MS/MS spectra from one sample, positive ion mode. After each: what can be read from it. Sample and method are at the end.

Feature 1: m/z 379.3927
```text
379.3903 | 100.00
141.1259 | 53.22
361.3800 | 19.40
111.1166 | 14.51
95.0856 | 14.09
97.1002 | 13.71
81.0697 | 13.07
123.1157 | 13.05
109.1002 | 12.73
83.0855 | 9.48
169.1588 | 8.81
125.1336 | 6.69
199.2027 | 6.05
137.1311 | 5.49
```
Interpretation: The ion is C26H51O+. Eluted at 969 s.
Assigned peaks: 81.0697: C6H9+ | 83.0855: C6H11+ | 95.0856: C7H11+ | 97.1002: C7H13+ | 109.1002: C8H13+ | 111.1166: C8H15+ | 123.1157: C9H15+ | 137.1311: C10H17+ | 141.1259: C9H17O+ | 361.3800: C26H49+ loss of H2O | 379.3903: C26H51O+ precursor

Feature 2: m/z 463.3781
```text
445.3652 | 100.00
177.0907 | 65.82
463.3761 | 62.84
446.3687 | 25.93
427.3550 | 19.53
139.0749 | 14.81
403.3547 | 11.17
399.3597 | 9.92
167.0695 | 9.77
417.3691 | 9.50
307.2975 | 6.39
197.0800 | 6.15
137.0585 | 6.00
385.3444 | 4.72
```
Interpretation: The ion is C29H51O4+. Eluted at 972 s.
Assigned peaks: 137.0585: C8H9O2+ | 139.0749: C8H11O2+ | 167.0695: C9H11O3+ | 177.0907: C11H13O2+ | 197.0800: C10H13O4+ | 307.2975: C21H39O+ | 385.3444: C27H45O+ loss of C2H6O3 | 399.3597: C28H47O+ loss of CH2O2 + H2O | 403.3547: C27H47O2+ loss of C2H4O2 | 417.3691: C28H49O2+ loss of CH2O2 | 427.3550: C29H47O2+ loss of 2 H2O | 445.3652: C29H49O3+ loss of H2O | 463.3761: C29H51O4+ precursor

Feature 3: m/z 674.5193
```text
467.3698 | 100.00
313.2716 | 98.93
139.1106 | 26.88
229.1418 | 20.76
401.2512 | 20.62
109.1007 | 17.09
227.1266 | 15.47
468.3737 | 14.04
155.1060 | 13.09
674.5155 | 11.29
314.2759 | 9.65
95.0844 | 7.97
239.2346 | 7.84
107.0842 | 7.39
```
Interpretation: C37H72NO9+; most likely C37H68O9 as [M+NH4]+. No structure assigned. Likely class: Glycerolipids. Eluted at 988 s.
Assigned peaks: 95.0844: C7H11+ | 107.0842: C8H11+ | 109.1007: C8H13+ | 139.1106: C9H15O+ | 155.1060: C9H15O2+ | 227.1266: C12H19O4+ | 229.1418: C12H21O4+ | 239.2346: C16H31O+ | 313.2716: C19H37O3+ | 401.2512: C21H37O7+ | 467.3698: C28H51O5+ | 674.5155: C37H72NO9+ precursor

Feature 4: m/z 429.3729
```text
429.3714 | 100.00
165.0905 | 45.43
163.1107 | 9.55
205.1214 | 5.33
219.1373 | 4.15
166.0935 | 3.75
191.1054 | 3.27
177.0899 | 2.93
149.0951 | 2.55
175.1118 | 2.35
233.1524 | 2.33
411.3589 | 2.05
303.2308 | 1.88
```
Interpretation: The ion is C29H49O2+. Likely class: Prenol lipids. Eluted at 988 s.
Assigned peaks: 149.0951: C10H13O+ | 163.1107: C11H15O+ | 165.0905: C10H13O2+ | 177.0899: C11H13O2+ | 191.1054: C12H15O2+ | 205.1214: C13H17O2+ | 219.1373: C14H19O2+ | 233.1524: C15H21O2+ | 303.2308: C20H31O2+ | 411.3589: C29H47O+ loss of H2O | 429.3714: C29H49O2+ precursor

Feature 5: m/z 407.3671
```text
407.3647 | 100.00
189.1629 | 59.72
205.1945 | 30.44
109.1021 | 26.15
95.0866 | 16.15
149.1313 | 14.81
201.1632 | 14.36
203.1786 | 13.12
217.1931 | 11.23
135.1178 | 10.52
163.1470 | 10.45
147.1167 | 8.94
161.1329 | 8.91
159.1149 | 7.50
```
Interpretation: The ion is C30H47+. Possibly formed in the source. Eluted at 989 s.
Assigned peaks: 147.1167: C11H15+ | 149.1313: C11H17+ | 159.1149: C12H15+ | 163.1470: C12H19+ | 189.1629: C14H21+ | 201.1632: C15H21+ | 203.1786: C15H23+ | 205.1945: C15H25+ | 217.1931: C16H25+ | 407.3647: C30H47+ precursor

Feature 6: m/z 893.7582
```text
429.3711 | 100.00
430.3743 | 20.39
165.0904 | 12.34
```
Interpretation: The ion is C58H101O6+. Eluted at 989 s.
Assigned peaks: 165.0904: C10H13O2+ | 429.3711: C29H49O2+

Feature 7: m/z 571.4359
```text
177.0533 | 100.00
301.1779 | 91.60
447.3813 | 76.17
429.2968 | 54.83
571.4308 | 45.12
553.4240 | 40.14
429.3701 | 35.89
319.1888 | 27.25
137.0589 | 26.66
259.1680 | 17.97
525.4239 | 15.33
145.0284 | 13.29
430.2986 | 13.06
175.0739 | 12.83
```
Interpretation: Precursor ion composition C36H59O5+; no structure assigned. Eluted at 991 s.
Assigned peaks: 137.0589: C8H9O2+ | 145.0284: C9H5O2+ | 175.0739: C11H11O2+ | 177.0533: C10H9O3+ | 259.1680: C17H23O2+ | 301.1779: C19H25O3+ | 319.1888: C19H27O4+ | 429.2968: C27H41O4+ | 429.3701: C29H49O2+ | 447.3813: C29H51O3+ | 553.4240: C36H57O4+ loss of H2O | 571.4308: C36H59O5+ precursor

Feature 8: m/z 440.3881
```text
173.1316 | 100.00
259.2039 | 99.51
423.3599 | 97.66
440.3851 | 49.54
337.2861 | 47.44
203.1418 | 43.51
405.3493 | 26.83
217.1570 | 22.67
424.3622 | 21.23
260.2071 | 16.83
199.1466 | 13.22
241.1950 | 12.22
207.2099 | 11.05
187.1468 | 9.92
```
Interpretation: Ion formula probably C30H50NO+. Eluted at 996 s.
Assigned peaks: 173.1316: C13H17+ | 187.1468: C14H19+ | 199.1466: C15H19+ | 203.1418: C14H19O+ | 207.2099: C15H27+ | 217.1570: C15H21O+ | 259.2039: C18H27O+ | 337.2861: C25H37+ | 405.3493: C30H45+ loss of H2O + NH3 | 423.3599: C30H47O+ loss of NH3 | 440.3851: C30H50NO+ precursor

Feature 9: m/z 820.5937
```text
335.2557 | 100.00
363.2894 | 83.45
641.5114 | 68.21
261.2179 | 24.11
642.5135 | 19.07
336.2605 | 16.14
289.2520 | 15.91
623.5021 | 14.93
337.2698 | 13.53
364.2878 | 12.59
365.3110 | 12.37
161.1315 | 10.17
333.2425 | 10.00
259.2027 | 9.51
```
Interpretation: Level 4: C47H82NO10+. Eluted at 998 s.
Assigned peaks: 289.2520: C20H33O+ | 333.2425: C24H31N+• | 335.2557: C21H35O3+ | 363.2894: C26H37N+• | 641.5114: C41H69O5+

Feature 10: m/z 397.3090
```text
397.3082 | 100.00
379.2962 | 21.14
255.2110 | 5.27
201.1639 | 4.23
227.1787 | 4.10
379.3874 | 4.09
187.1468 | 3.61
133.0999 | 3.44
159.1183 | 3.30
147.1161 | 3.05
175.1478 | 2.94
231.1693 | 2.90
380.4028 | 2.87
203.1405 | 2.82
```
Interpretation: The ion is C27H41O2+. Eluted at 1000 s.
Assigned peaks: 147.1161: C11H15+ | 175.1478: C13H19+ | 187.1468: C14H19+ | 227.1787: C17H23+ | 379.2962: C27H39O+ loss of H2O | 397.3082: C27H41O2+ precursor

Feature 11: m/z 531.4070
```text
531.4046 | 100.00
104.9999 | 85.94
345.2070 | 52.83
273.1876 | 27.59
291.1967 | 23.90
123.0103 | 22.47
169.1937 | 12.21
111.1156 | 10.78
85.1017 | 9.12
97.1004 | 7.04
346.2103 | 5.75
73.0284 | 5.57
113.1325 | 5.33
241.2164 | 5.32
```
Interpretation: C30H58O5S, [M+H]+, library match (level 2). SMILES CCCCCCCCCCCCOC(=O)CCSCCC(=O)OCCCCCCC(O)CCCCC Chain isomers are possible. (Organic acids and derivatives / Carboxylic acids and derivatives). Eluted at 1005 s.
Assigned peaks: 73.0284: C3H5O2+ | 97.1004: C7H13+ | 104.9999: C3H5O2S+ | 111.1156: C8H15+ | 113.1325: C8H17+ | 123.0103: C3H7O3S+ | 169.1937: C12H25+ | 273.1876: C15H29O2S+ | 291.1967: C15H31O3S+ | 345.2070: C18H33O4S+ | 531.4046: C30H59O5S+ precursor

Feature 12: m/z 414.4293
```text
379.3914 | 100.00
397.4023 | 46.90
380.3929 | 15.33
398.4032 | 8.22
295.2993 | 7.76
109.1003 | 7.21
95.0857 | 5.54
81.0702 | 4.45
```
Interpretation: C26H56NO2+; most likely C26H52O2 as [M+NH4]+. No structure assigned. Likely class: Fatty Acyls. Eluted at 1015 s.
Assigned peaks: 81.0702: C6H9+ | 95.0857: C7H11+ | 109.1003: C8H13+ | 379.3914: C26H51O+ loss of H2O + NH3 | 397.4023: C26H53O2+ loss of NH3

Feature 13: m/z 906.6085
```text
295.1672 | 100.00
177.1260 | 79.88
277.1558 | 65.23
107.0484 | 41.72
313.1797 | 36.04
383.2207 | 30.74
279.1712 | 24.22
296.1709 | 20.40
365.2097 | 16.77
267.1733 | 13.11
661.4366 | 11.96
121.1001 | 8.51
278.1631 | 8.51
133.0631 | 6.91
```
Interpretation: No annotation. Eluted at 1021 s.

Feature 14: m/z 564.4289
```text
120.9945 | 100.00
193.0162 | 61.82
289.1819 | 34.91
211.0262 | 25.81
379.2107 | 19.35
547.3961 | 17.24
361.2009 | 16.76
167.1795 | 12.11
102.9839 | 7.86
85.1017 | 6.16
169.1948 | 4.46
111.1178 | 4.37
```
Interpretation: C30H62NO6S+; most likely C30H58O6S as [M+NH4]+. No structure assigned. Likely class: Carboxylic acids and derivatives. Eluted at 1025 s.
Chance of each structure for C30H58O6S [M+NH4]+: Propanoic acid, 3,3'-sulfonylbis-, didodecyl ester, CCCCCCCCCCCCOC(=O)CCS(=O)(=O)CCC(=O)OCCCCCCCCCCCC (50%) | CC(C)CCCCCCCCCOC(=O)CCS(=O)(=O)CCC(=O)OCCCCCCCCCC(C)C (in silico) (4%) | not listed (46%)
Assigned peaks: 85.1017: C6H13+ | 102.9839: C3H3O2S+ | 120.9945: C3H5O3S+ | 169.1948: C12H25+ | 193.0162: C6H9O5S+ | 211.0262: C6H11O6S+ | 289.1819: C15H29O3S+

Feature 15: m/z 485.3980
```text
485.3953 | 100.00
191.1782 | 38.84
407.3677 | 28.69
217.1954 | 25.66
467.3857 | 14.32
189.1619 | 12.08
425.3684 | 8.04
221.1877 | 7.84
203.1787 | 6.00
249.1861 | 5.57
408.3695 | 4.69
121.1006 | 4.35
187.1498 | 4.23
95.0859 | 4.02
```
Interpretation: The ion is C32H53O3+. This ion alone may not settle the call. Eluted at 1025 s.
Assigned peaks: 95.0859: C7H11+ | 189.1619: C14H21+ | 191.1782: C14H23+ | 203.1787: C15H23+ | 221.1877: C15H25O+ | 467.3857: C32H51O2+ loss of H2O | 485.3953: C32H53O3+ precursor

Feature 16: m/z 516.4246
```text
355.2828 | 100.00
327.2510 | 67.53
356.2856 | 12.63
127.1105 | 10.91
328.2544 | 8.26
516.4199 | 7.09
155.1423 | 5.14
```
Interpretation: C29H58NO6+; most likely C29H54O6 as [M+NH4]+. No structure assigned. Likely class: Glycerolipids. Eluted at 1032 s.
Assigned peaks: 127.1105: C8H15O+ | 155.1423: C10H19O+ | 327.2510: C19H35O4+ | 355.2828: C21H39O4+ | 516.4199: C29H58NO6+ precursor

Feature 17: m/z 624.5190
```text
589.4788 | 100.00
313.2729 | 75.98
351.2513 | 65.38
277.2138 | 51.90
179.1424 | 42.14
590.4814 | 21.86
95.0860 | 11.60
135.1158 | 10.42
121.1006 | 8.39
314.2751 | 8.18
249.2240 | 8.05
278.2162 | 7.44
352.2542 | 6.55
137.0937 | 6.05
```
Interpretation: C37H70NO6+; most likely C37H66O6 as [M+NH4]+. No structure assigned. Likely class: Glycerolipids. Eluted at 1041 s.
Assigned peaks: 135.1158: C10H15+ | 179.1424: C12H19O+ | 277.2138: C18H29O2+ | 313.2729: C19H37O3+ | 351.2513: C21H35O4+ | 589.4788: C37H65O5+ loss of H2O + NH3

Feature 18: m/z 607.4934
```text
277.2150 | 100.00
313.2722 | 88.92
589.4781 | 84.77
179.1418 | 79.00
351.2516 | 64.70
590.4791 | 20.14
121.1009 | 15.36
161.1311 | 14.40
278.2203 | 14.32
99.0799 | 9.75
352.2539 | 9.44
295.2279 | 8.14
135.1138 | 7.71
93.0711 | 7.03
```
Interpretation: Ion formula probably C37H67O6+. Eluted at 1041 s.
Assigned peaks: 99.0799: C6H11O+ | 179.1418: C12H19O+ | 277.2150: C18H29O2+ | 313.2722: C19H37O3+ | 351.2516: C21H35O4+ | 589.4781: C37H65O5+ loss of H2O

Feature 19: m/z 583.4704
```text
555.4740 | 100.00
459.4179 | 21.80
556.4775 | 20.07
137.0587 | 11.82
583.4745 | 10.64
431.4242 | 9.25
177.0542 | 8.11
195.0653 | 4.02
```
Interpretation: Ion formula probably C38H63O4+. Eluted at 1050 s.
Assigned peaks: 137.0587: C8H9O2+ | 177.0542: C10H9O3+ | 431.4242: C30H55O+ | 459.4179: C31H55O2+ | 555.4740: C37H63O3+ loss of CO | 583.4745: C38H63O4+ precursor

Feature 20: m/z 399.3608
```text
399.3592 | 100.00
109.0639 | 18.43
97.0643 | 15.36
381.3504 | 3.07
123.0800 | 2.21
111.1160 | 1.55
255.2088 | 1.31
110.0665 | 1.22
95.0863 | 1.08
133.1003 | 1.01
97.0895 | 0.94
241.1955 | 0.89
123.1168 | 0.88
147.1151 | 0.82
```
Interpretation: C28H47O+; most likely C28H46O as [M+H]+. No structure assigned. Likely class: Steroids and steroid derivatives. Eluted at 1052 s.
Chance of each structure for C28H46O [M+H]+: campest-4-en-3-one, CC(C)C(C)CCC(C)C1CCC2C3CCC4=CC(=O)CCC4(C)C3CCC12C (45%) | CCC(C)CCCC(C)C1CCC2C3CCC4=CC(=O)CCC4(C)C3CCC12C (10%) | CCC(CCCC1CCC2C3CCC4=CC(=O)CCC4(C)C3CCC12C)C(C)C (4%) | CC(C)CCCC(C)C1CCC2C3C(C)CC4=CC(=O)CCC4(C)C3CCC12C (4%) | CC(C)CCCC(C)C1CCC2C3CC(C)C4=CC(=O)CCC4(C)C3CCC12C (4%) | not listed (33%)
Assigned peaks: 97.0643: C6H9O+ | 109.0639: C7H9O+ | 111.1160: C8H15+ | 123.0800: C8H11O+ | 123.1168: C9H15+ | 147.1151: C11H15+ | 255.2088: C19H27+ | 381.3504: C28H45+ loss of H2O | 399.3592: C28H47O+ precursor

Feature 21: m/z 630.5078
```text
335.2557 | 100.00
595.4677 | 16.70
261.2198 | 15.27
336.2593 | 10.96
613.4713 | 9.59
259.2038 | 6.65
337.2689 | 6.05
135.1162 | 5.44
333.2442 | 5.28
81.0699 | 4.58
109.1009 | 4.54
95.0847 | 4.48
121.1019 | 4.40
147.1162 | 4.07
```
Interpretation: diacylglycerol; DG 18:3_18:3; C39H64O5; [M+NH4]+. Eluted at 1054 s.
Assigned peaks: 81.0699: C6H9+ | 95.0847: C7H11+ | 109.1009: C8H13+ | 135.1162: C10H15+ | 147.1162: C11H15+ | 259.2038: C18H27O+ | 261.2198: C18H29O+ | 335.2557: C21H35O3+ | 595.4677: C39H63O4+ loss of H2O + NH3

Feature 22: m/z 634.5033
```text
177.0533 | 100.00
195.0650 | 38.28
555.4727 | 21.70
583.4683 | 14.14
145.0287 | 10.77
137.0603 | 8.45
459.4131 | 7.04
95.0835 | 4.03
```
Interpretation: C38H68NO6+; most likely C38H64O6 as [M+NH4]+. No structure assigned. Likely class: Cinnamic acids and derivatives. Eluted at 1059 s.
Chance of each structure for C38H64O6 [M+NH4]+: COc1cc(C=CC(=O)OCCCCCCCCCCCCCCCCCCCCCCCCCCCC(=O)O)ccc1O (in silico) (11%) | not listed (89%)
Assigned peaks: 177.0533: C10H9O3+ | 195.0650: C10H11O4+ | 555.4727: C37H63O3+ loss of CH5NO3

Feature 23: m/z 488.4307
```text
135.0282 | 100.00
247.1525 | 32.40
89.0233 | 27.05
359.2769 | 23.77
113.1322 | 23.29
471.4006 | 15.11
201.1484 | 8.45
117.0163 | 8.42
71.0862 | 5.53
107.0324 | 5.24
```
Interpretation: C28H58NO5+; most likely C28H54O5 as [M+NH4]+. No structure assigned. Eluted at 1064 s.
Assigned peaks: 89.0233: C3H5O3+ | 107.0324: C3H7O4+ | 113.1322: C8H17+ | 135.0282: C4H7O5+ | 201.1484: C11H21O3+ | 247.1525: C12H23O5+ | 359.2769: C20H39O5+ | 471.4006: C28H55O5+ loss of NH3

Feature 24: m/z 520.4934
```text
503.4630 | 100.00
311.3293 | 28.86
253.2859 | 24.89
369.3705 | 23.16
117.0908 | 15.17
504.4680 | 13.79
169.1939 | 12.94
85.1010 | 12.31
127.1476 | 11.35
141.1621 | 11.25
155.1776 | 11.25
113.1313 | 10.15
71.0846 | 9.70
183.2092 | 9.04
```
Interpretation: C30H66NO5+; most likely C30H62O5 as [M+NH4]+. No structure assigned. Eluted at 1065 s.
Chance of each structure for C30H62O5 [M+NH4]+: CCCCCCCCCCCCCCCCCCOCC(C)OCC(C)OCC(C)OCC(C)O (13%) | 2-[2-[2-(2-octadecoxypropoxy)propoxy]propoxy]propan-1-ol, CCCCCCCCCCCCCCCCCCOC(C)COC(C)COC(C)COC(C)CO (4%) | not listed (83%)
Assigned peaks: 71.0846: C5H11+ | 85.1010: C6H13+ | 113.1313: C8H17+ | 117.0908: C6H13O2+ | 127.1476: C9H19+ | 141.1621: C10H21+ | 155.1776: C11H23+ | 169.1939: C12H25+ | 183.2092: C13H27+ | 503.4630: C30H63O5+ loss of NH3

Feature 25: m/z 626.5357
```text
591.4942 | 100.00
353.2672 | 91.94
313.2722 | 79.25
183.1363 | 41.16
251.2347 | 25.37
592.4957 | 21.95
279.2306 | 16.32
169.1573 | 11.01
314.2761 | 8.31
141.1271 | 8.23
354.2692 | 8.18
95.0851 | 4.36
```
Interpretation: Ion formula probably C37H72NO6+. Eluted at 1076 s.
Assigned peaks: 95.0851: C7H11+ | 141.1271: C9H17O+ | 169.1573: C11H21O+ | 183.1363: C11H19O2+ | 251.2347: C17H31O+ | 279.2306: C18H31O2+ | 313.2722: C19H37O3+ | 353.2672: C21H37O4+ | 591.4942: C37H67O5+ loss of H2O + NH3

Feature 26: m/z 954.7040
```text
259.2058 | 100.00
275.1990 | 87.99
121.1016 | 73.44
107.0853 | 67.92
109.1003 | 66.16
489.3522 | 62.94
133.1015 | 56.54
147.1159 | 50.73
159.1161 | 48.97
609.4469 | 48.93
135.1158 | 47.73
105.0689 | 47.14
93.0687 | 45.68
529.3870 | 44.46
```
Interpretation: Formula C61H92O5S ([M+NH4]+), rings plus double bonds: 16. No structure assigned. Eluted at 1077 s.
Assigned peaks: 93.0687: C7H9+ | 105.0689: C8H9+ | 107.0853: C8H11+ | 109.1003: C8H13+ | 135.1158: C10H15+ | 147.1159: C11H15+ | 159.1161: C12H15+ | 275.1990: C18H27O2+ | 489.3522: C34H49S+

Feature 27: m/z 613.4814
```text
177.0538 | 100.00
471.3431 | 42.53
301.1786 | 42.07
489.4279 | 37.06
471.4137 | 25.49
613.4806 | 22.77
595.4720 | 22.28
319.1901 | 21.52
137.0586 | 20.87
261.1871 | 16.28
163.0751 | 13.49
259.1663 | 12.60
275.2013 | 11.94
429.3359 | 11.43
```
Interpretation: The ion is C39H65O5+. Eluted at 1080 s.
Assigned peaks: 137.0586: C8H9O2+ | 163.0751: C10H11O2+ | 177.0538: C10H9O3+ | 301.1786: C19H25O3+ | 319.1901: C19H27O4+ | 429.3359: C28H45O3+ | 471.3431: C30H47O4+ | 489.4279: C32H57O3+ | 613.4806: C39H65O5+ precursor

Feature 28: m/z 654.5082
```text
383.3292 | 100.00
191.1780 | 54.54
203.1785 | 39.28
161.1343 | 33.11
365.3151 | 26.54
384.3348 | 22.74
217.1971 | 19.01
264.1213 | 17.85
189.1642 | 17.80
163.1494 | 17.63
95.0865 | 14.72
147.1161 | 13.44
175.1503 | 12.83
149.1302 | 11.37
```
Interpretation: The ion is C41H68NO5+. Eluted at 1081 s.
Assigned peaks: 147.1161: C11H15+ | 191.1780: C14H23+ | 203.1785: C15H23+ | 264.1213: C14H18NO4+ | 383.3292: C27H43O+

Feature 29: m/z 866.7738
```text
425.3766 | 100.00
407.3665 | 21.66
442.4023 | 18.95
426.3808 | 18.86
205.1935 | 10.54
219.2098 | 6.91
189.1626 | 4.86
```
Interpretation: Unknown. Eluted at 1088 s.

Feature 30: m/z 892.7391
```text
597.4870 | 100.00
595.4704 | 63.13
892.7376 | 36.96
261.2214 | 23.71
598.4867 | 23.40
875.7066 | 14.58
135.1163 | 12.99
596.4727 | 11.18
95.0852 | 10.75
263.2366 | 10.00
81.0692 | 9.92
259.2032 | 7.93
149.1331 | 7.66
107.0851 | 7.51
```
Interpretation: [M+NH4]+ of TG 54:8, C57H94O6 (rule-based lipid annotation). Eluted at 1091 s.
Assigned peaks: 81.0692: C6H9+ | 95.0852: C7H11+ | 107.0851: C8H11+ | 135.1163: C10H15+ | 259.2032: C18H27O+ | 263.2366: C18H31O+ | 595.4704: C39H63O4+ | 597.4870: C39H65O4+ | 875.7066: C57H95O6+ loss of NH3 | 892.7376: C57H98NO6+ precursor

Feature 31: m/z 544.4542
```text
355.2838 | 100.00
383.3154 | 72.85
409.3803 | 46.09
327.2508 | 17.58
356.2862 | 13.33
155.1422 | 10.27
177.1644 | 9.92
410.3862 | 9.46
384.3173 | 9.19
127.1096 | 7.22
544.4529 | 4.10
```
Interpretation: C31H62NO6+; most likely C31H58O6 as [M+NH4]+. No structure assigned. Likely class: Glycerolipids. Eluted at 1093 s.
Assigned peaks: 155.1422: C10H19O+ | 327.2508: C19H35O4+ | 355.2838: C21H39O4+ | 409.3803: C30H49+ | 544.4529: C31H62NO6+ precursor

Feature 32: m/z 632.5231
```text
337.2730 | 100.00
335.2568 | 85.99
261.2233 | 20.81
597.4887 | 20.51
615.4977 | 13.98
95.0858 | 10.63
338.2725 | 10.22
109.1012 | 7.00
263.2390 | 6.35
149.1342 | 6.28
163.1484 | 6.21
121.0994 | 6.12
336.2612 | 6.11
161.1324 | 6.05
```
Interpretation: Head-group and chain ions give diacylglycerol: DG 18:2_18:3, C39H66O5, [M+NH4]+. Eluted at 1094 s.
Assigned peaks: 95.0858: C7H11+ | 109.1012: C8H13+ | 335.2568: C21H35O3+ | 337.2730: C21H37O3+ | 615.4977: C39H67O5+ loss of NH3

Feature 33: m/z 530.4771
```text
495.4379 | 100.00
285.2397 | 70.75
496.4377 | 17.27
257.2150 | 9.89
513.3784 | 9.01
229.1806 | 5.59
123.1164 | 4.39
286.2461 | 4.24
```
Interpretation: Head-group and chain ions give diacylglycerol: DG 14:0_14:0, C31H60O5, [M+NH4]+. Branching and the place of the chain on the backbone are not determined. Eluted at 1100 s.
Assigned peaks: 123.1164: C9H15+ | 285.2397: C17H33O3+ | 495.4379: C31H59O4+ loss of H2O + NH3

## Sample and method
Species: Euphorbia amygdaloides
Acquired on: Maxis II q-TOF
Preparation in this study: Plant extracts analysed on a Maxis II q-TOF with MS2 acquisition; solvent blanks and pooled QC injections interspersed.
Title: Various plant parts
Keywords: Euphorbia, LC-MS
